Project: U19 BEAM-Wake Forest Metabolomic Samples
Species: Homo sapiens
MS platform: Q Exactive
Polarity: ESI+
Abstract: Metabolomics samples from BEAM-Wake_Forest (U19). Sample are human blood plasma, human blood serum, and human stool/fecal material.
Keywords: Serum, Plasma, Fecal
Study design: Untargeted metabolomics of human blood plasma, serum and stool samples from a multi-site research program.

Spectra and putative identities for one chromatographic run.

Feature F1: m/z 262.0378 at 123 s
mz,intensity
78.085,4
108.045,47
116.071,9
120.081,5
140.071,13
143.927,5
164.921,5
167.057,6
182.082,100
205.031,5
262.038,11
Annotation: Likely formula C9H11NO6S ([M+H]+, ion C9H12NO6S+). Class: Organic sulfuric acids and derivatives.
Peak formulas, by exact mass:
- m/z 262.038 C9H12NO6S+ precursor
- m/z 182.082 C9H12NO3+ (loss of SO3)
- m/z 140.071 C7H10NO2+
- m/z 120.081 C8H10N+
- m/z 116.071 C5H10NO2+
- m/z 108.045 C6H6NO+
Chance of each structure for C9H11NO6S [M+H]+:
- 0.44 (4-acetamido-2-methoxyphenyl) hydrogen sulfate, COc1cc(NC(C)=O)ccc1OS(=O)(=O)O
- 0.08 COc1ccc(NC(C)=O)cc1OS(=O)(=O)O (in silico)
- 0.48 not listed

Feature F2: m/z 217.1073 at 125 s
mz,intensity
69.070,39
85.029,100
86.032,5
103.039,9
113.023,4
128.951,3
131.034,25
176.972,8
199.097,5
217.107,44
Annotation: Best ion formula, uncertain: C10H17O5+.
Peak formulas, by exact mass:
- m/z 217.107 C10H17O5+ precursor
- m/z 199.097 C10H15O4+ (loss of H2O)
- m/z 131.034 C5H7O4+ (loss of C5H10O)
- m/z 113.023 C5H5O3+
- m/z 103.039 C4H7O3+
- m/z 85.029 C4H5O2+
- m/z 69.070 C5H9+

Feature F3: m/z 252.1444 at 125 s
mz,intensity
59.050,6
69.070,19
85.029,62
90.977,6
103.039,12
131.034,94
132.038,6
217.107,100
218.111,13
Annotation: Likely formula C10H18O6 ([M+NH4]+, ion C10H22NO6+).
Peak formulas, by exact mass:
- m/z 217.107 C10H17O5+ (loss of H2O + NH3)
- m/z 131.034 C5H7O4+
- m/z 103.039 C4H7O3+
- m/z 85.029 C4H5O2+
- m/z 69.070 C5H9+
- m/z 59.050 C3H7O+

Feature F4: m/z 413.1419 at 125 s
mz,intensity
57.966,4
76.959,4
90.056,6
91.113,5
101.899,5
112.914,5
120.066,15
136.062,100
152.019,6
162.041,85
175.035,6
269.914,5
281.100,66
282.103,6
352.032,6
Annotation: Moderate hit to N6-Threonylcarbamoyladenosine, OCC1OC(n2cnc3c(NC(=O)NC(C(=O)O)C(C)O)ncnc32)C(O)C1O; C15H20N6O8 as [M+H]+. The formula is firmer than the structure. Compound class: Purine nucleosides.
Peak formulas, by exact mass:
- m/z 281.100 C10H13N6O4+
- m/z 162.041 C6H4N5O+
- m/z 136.062 C5H6N5+
- m/z 120.066 C4H10NO3+

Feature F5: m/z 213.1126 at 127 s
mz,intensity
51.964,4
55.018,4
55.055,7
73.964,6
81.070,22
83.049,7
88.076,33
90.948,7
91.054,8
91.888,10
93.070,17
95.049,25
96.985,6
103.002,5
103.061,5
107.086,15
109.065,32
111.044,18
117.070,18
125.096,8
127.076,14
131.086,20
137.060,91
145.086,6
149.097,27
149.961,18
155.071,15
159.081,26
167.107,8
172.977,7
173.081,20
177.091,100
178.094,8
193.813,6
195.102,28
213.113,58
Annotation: Composition C11H17O4+; not identified further.
Peak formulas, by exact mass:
- m/z 213.113 C11H17O4+ precursor
- m/z 195.102 C11H15O3+ (loss of H2O)
- m/z 177.091 C11H13O2+ (loss of 2 H2O)
- m/z 173.081 C8H13O4+ (loss of C3H4)
- m/z 167.107 C10H15O2+ (loss of CH2O2)
- m/z 159.081 C11H11O+ (loss of 3 H2O)
- m/z 155.071 C8H11O3+ (loss of C3H6O)
- m/z 149.097 C10H13O+ (loss of CH2O2 + H2O)
- m/z 145.086 C7H13O3+ (loss of C4H4O)
- m/z 137.060 C8H9O2+ (loss of C3H8O2)
- m/z 131.086 C10H11+ (loss of CH6O4)
- m/z 127.076 C7H11O2+ (loss of C4H6O2)
- m/z 125.096 C8H13O+ (loss of C3H4O3)
- m/z 117.070 C9H9+ (loss of C2H8O4)
- m/z 111.044 C6H7O2+
- m/z 109.065 C7H9O+
- m/z 107.086 C8H11+
- m/z 95.049 C6H7O+
- m/z 93.070 C7H9+
- m/z 91.054 C7H7+
- m/z 83.049 C5H7O+
- m/z 81.070 C6H9+
- m/z 55.055 C4H7+
- m/z 55.018 C3H3O+

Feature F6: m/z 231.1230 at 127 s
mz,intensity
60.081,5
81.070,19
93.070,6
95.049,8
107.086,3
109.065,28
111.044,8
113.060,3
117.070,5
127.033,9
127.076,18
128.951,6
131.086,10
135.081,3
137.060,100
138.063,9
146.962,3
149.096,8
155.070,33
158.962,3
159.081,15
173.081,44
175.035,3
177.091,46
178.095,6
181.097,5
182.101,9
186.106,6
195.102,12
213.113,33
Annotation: Likely formula C11H18O5 ([M+H]+, ion C11H19O5+).
Peak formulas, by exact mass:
- m/z 213.113 C11H17O4+ (loss of H2O)
- m/z 195.102 C11H15O3+ (loss of 2 H2O)
- m/z 177.091 C11H13O2+ (loss of 3 H2O)
- m/z 173.081 C8H13O4+ (loss of C3H6O)
- m/z 159.081 C11H11O+ (loss of H8O4)
- m/z 155.070 C8H11O3+ (loss of C3H8O2)
- m/z 149.096 C10H13O+ (loss of CH6O4)
- m/z 137.060 C8H9O2+ (loss of C3H10O3)
- m/z 131.086 C10H11+
- m/z 127.076 C7H11O2+
- m/z 117.070 C9H9+
- m/z 111.044 C6H7O2+
- m/z 109.065 C7H9O+
- m/z 95.049 C6H7O+
- m/z 93.070 C7H9+
- m/z 81.070 C6H9+

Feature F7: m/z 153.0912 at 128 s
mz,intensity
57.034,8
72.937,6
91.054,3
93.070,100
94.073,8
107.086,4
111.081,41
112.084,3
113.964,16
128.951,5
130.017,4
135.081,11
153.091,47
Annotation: Composition C9H13O2+; not identified further.
Peak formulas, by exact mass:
- m/z 153.091 C9H13O2+ precursor
- m/z 135.081 C9H11O+ (loss of H2O)
- m/z 111.081 C7H11O+ (loss of C2H2O)
- m/z 93.070 C7H9+ (loss of C2H4O2)
- m/z 57.034 C3H5O+ (loss of C6H8O)

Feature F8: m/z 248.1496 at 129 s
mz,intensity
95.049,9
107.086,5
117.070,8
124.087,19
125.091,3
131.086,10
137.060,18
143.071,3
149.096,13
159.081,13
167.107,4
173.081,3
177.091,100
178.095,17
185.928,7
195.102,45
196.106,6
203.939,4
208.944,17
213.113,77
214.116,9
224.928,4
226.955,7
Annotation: Likely formula C11H18O5 ([M+NH4]+, ion C11H22NO5+).
Peak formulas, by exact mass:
- m/z 213.113 C11H17O4+ (loss of H2O + NH3)
- m/z 195.102 C11H15O3+ (loss of 2 H2O + NH3)
- m/z 177.091 C11H13O2+ (loss of H9NO3)
- m/z 159.081 C11H11O+ (loss of H11NO4)
- m/z 149.096 C10H13O+ (loss of CH9NO4)
- m/z 137.060 C8H9O2+
- m/z 131.086 C10H11+
- m/z 117.070 C9H9+
- m/z 107.086 C8H11+
- m/z 95.049 C6H7O+

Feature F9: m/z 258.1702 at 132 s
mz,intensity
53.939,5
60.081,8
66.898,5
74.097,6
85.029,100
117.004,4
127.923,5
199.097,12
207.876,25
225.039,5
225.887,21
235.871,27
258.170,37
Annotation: CAR 6:1, C13H23NO4, [M+H]+; acylcarnitine by its class-specific fragments.
Peak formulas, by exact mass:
- m/z 258.170 C13H24NO4+ precursor
- m/z 199.097 C10H15O4+ (loss of C3H9N)
- m/z 85.029 C4H5O2+
- m/z 74.097 C4H12N+
- m/z 60.081 C3H10N+

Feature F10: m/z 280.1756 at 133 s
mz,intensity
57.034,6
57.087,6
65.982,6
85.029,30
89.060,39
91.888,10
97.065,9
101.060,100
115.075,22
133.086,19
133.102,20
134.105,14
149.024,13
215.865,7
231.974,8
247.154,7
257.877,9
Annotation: Best ion formula, uncertain: C12H26NO6+.
Peak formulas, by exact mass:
- m/z 133.102 C10H13+
- m/z 133.086 C6H13O3+
- m/z 115.075 C6H11O2+
- m/z 101.060 C5H9O2+
- m/z 97.065 C6H9O+
- m/z 89.060 C4H9O2+
- m/z 85.029 C4H5O2+
- m/z 57.034 C3H5O+

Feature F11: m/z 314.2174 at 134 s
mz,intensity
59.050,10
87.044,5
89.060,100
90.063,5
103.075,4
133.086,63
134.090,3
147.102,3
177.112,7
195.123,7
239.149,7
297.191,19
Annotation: Likely formula C13H28O7 ([M+NH4]+, ion C13H32NO7+). Class: Organooxygen compounds.
Peak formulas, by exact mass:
- m/z 297.191 C13H29O7+ (loss of NH3)
- m/z 239.149 C10H23O6+ (loss of C3H9NO)
- m/z 195.123 C8H19O5+
- m/z 133.086 C6H13O3+
- m/z 103.075 C5H11O2+
- m/z 89.060 C4H9O2+
- m/z 87.044 C4H7O2+
- m/z 59.050 C3H7O+
Chance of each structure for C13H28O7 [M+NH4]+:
- 0.30 hexaethylene glycol monomethyl ether, COCCOCCOCCOCCOCCOCCO
- 0.25 OCCCOCCOCCOCCOCCOCCO
- 0.07 CC(O)COCCOCCOCCOCCOCCO
- 0.38 not listed

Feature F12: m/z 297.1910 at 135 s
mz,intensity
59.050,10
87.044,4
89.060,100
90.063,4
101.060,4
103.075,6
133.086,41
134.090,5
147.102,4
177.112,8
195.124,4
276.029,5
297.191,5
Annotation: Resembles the [M+H]+ spectrum of Tetraethyleneglycol monobutyl ether (CCCCOCCOCCOCCOCCO, m/z 251.1853); the precursor differs by +CH2O2. (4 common, 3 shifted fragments) That gives C13H28O7 ([M+H]+). Treat the relationship as a lead only. May be an in-source fragment of F11.
Peak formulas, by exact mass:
- m/z 297.191 C13H29O7+ precursor
- m/z 195.124 C8H19O5+
- m/z 177.112 C8H17O4+
- m/z 147.102 C7H15O3+
- m/z 133.086 C6H13O3+
- m/z 103.075 C5H11O2+
- m/z 101.060 C5H9O2+
- m/z 89.060 C4H9O2+
- m/z 87.044 C4H7O2+
- m/z 59.050 C3H7O+

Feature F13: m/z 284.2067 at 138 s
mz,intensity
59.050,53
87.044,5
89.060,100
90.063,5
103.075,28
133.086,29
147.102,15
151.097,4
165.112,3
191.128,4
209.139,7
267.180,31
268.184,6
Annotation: Likely formula C12H26O6 ([M+NH4]+, ion C12H30NO6+). Class: Organooxygen compounds.
Peak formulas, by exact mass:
- m/z 267.180 C12H27O6+ (loss of NH3)
- m/z 209.139 C9H21O5+ (loss of C3H9NO)
- m/z 191.128 C9H19O4+ (loss of C3H11NO2)
- m/z 147.102 C7H15O3+
- m/z 133.086 C6H13O3+
- m/z 103.075 C5H11O2+
- m/z 89.060 C4H9O2+
- m/z 87.044 C4H7O2+
- m/z 59.050 C3H7O+
Chance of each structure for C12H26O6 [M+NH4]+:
- 0.05 CC(CO)OCC(C)OCCOCCOCCO (in silico)
- 0.05 CC(O)COC(C)COCCOCCOCCO (in silico)
- 0.03 COCCOCCOCCOCCOC(C)CO
- 0.87 not listed

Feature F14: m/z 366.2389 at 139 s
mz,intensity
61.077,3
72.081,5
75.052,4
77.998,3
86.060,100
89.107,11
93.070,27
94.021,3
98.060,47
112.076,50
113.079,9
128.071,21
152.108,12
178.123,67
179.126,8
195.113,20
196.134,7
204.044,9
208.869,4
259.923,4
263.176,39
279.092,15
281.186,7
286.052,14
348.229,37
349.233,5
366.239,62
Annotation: Likely formula C19H31N3O4 ([M+H]+, ion C19H32N3O4+). Class: Pyrrolidines.
Peak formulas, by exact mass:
- m/z 366.239 C19H32N3O4+ precursor
- m/z 348.229 C19H30N3O3+ (loss of H2O)
- m/z 281.186 C15H25N2O3+ (loss of C4H7NO)
- m/z 263.176 C15H23N2O2+
- m/z 196.134 C11H18NO2+
- m/z 195.113 C10H15N2O2+
- m/z 178.123 C11H16NO+
- m/z 152.108 C9H14NO+
- m/z 128.071 C6H10NO2+
- m/z 112.076 C6H10NO+
- m/z 98.060 C5H8NO+
- m/z 93.070 C7H9+
- m/z 89.107 C4H13N2+
- m/z 86.060 C4H8NO+
- m/z 72.081 C4H10N+

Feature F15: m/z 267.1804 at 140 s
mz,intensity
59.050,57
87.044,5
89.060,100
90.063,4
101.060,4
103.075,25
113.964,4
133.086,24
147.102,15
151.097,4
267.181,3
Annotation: Likely formula C12H26O6 ([M+H]+, ion C12H27O6+). Class: Organooxygen compounds.
Peak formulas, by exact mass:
- m/z 267.181 C12H27O6+ precursor
- m/z 147.102 C7H15O3+
- m/z 133.086 C6H13O3+
- m/z 103.075 C5H11O2+
- m/z 89.060 C4H9O2+
- m/z 87.044 C4H7O2+
- m/z 59.050 C3H7O+
Chance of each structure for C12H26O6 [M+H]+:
- 0.08 CC(O)COCCOCCOCCOCC(C)O
- 0.05 CC(CO)OCCOCCOCCOC(C)CO
- 0.05 OCCCOCCOCCOCCOCCCO
- 0.04 CC(CO)OCC(C)OCCOCCOCCO (in silico)
- 0.03 CC(O)COC(C)COCCOCCOCCO (in silico)
- 0.75 not listed

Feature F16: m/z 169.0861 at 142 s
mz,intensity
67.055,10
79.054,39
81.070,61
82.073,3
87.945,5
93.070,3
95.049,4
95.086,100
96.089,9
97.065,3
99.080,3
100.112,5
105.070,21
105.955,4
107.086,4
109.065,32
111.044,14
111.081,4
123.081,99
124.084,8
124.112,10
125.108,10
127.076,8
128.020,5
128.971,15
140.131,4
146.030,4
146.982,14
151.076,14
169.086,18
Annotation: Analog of Terrein (CCCC1CC(=O)C(=O)C1=O); mass difference +14.0157, +CH2. (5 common, 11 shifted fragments) Ion C9H13O3+, neutral C9H12O3. The scaffold is a hypothesis.
Peak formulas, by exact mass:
- m/z 169.086 C9H13O3+ precursor
- m/z 151.076 C9H11O2+ (loss of H2O)
- m/z 127.076 C7H11O2+ (loss of C2H2O)
- m/z 123.081 C8H11O+ (loss of CH2O2)
- m/z 111.081 C7H11O+ (loss of C2H2O2)
- m/z 111.044 C6H7O2+ (loss of C3H6O)
- m/z 109.065 C7H9O+ (loss of C2H4O2)
- m/z 107.086 C8H11+ (loss of CH2O3)
- m/z 105.070 C8H9+ (loss of CH2O2 + H2O)
- m/z 97.065 C6H9O+ (loss of C3H4O2)
- m/z 95.086 C7H11+ (loss of C2H2O3)
- m/z 95.049 C6H7O+ (loss of C3H6O2)
- m/z 93.070 C7H9+ (loss of C2H4O3)
- m/z 81.070 C6H9+ (loss of C3H4O3)
- m/z 79.054 C6H7+ (loss of C3H6O3)
- m/z 67.055 C5H7+

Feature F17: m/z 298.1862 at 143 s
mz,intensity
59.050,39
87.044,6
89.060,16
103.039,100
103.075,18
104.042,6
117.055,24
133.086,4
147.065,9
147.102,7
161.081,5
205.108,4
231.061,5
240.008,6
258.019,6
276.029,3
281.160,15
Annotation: Likely formula C12H24O7 ([M+NH4]+, ion C12H28NO7+). Class: Carboxylic acids and derivatives.
Peak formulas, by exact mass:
- m/z 281.160 C12H25O7+ (loss of NH3)
- m/z 205.108 C9H17O5+ (loss of C3H11NO2)
- m/z 161.081 C7H13O4+
- m/z 147.102 C7H15O3+
- m/z 147.065 C6H11O4+
- m/z 117.055 C5H9O3+
- m/z 103.075 C5H11O2+
- m/z 103.039 C4H7O3+
- m/z 89.060 C4H9O2+
- m/z 87.044 C4H7O2+
- m/z 59.050 C3H7O+
Chance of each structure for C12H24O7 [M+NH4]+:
- 0.25 COCCOCCOCCOCCOCC(=O)OC
- 0.07 COCCOCCOCCOCC(=O)OCCOC (in silico)
- 0.68 not listed

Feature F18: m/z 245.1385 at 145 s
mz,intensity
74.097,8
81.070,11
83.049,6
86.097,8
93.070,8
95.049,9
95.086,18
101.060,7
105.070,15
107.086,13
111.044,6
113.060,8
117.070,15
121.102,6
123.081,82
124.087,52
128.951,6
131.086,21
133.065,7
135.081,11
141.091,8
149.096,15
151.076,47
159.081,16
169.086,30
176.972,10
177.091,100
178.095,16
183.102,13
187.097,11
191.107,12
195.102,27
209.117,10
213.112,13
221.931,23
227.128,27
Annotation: Composition C12H21O5+; not identified further.
Peak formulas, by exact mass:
- m/z 227.128 C12H19O4+ (loss of H2O)
- m/z 213.112 C11H17O4+ (loss of CH4O)
- m/z 209.117 C12H17O3+ (loss of 2 H2O)
- m/z 195.102 C11H15O3+ (loss of CH6O2)
- m/z 191.107 C12H15O2+ (loss of 3 H2O)
- m/z 187.097 C9H15O4+ (loss of C3H6O)
- m/z 183.102 C10H15O3+ (loss of C2H6O2)
- m/z 177.091 C11H13O2+ (loss of CH8O3)
- m/z 169.086 C9H13O3+ (loss of C3H8O2)
- m/z 159.081 C11H11O+ (loss of CH10O4)
- m/z 151.076 C9H11O2+ (loss of C3H10O3)
- m/z 149.096 C10H13O+ (loss of C2H8O4)
- m/z 141.091 C8H13O2+
- m/z 135.081 C9H11O+
- m/z 133.065 C9H9O+
- m/z 131.086 C10H11+
- m/z 123.081 C8H11O+
- m/z 121.102 C9H13+
- m/z 117.070 C9H9+
- m/z 113.060 C6H9O2+
- m/z 111.044 C6H7O2+
- m/z 107.086 C8H11+
- m/z 105.070 C8H9+
- m/z 101.060 C5H9O2+
- m/z 95.086 C7H11+
- m/z 95.049 C6H7O+
- m/z 93.070 C7H9+
- m/z 83.049 C5H7O+
- m/z 81.070 C6H9+
